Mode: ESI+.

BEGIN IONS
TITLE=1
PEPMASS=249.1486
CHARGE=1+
56.0801 4
79.0549 8 C6H7+
81.0707 16 C6H9+
91.0547 5 C7H7+
101.9019 4
107.0860 11 C8H11+
109.0654 12 C7H9O+
111.0446 6 C6H7O2+
137.0598 100 C8H9O2+
185.1334 6 C14H17+
203.1434 9 C14H19O+
213.1271 5
249.1486 8 precursor
END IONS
The ion is C15H21O3+. Eluted at 19.8 min.

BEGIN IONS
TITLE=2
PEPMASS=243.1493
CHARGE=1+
75.9324 3
75.9720 3
147.9032 3
160.0335 3
165.1023 4 C9H13N2O+
178.1972 3
200.0944 11 C12H12N2O+•
201.1022 48 C12H13N2O+
243.1490 100 precursor
END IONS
Likely formula C15H18N2O ([M+H]+, ion C15H19N2O+). Eluted at 21.9 min.

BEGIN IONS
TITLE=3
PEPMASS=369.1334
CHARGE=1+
51.9036 6
51.9086 5
52.0016 5
69.8925 6
145.0286 51 C9H5O2+
177.0545 100 C10H9O3+
346.9373 8
366.9078 9
END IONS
The ion is C21H21O6+. Eluted at 20.1 min.

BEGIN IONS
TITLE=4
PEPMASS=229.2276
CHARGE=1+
57.0708 5 C4H9+
81.0710 5 C6H9+
84.9113 6
97.0720 5
155.1431 7 C10H19O+
212.2009 100 C13H26NO+
END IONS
Likely formula C13H28N2O ([M+H]+, ion C13H29N2O+). Eluted at 18.6 min.
Structure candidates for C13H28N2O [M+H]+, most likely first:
- N-(3-aminopropyl)decanamide, CCCCCCCCCC(=O)NCCCN (0.42)
- N-(2-aminoethyl)undecanamide, CCCCCCCCCCC(=O)NCCN (0.11)
- N-(4-aminobutyl)nonanamide, CCCCCCCCC(=O)NCCCCN (in silico) (0.05)
- not listed (0.42)

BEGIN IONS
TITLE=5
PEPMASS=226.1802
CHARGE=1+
55.0553 13 C4H7+
57.0708 11 C4H9+
67.0555 8 C5H7+
69.0706 11 C5H9+
75.9357 8
81.0706 17 C6H9+
83.0863 22 C6H11+
86.0609 8 C4H8NO+
93.0704 8 C7H9+
95.0862 27 C7H11+
97.1018 17 C7H13+
107.0859 15 C8H11+
111.0808 8 C7H11O+
121.1014 17 C9H13+
163.1484 29 C12H19+
180.1750 47 C12H22N+
194.1063 10
226.1800 100 precursor
END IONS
The ion is C13H24NO2+. Eluted at 20.0 min.

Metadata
MS platform: Q Exactive
Sample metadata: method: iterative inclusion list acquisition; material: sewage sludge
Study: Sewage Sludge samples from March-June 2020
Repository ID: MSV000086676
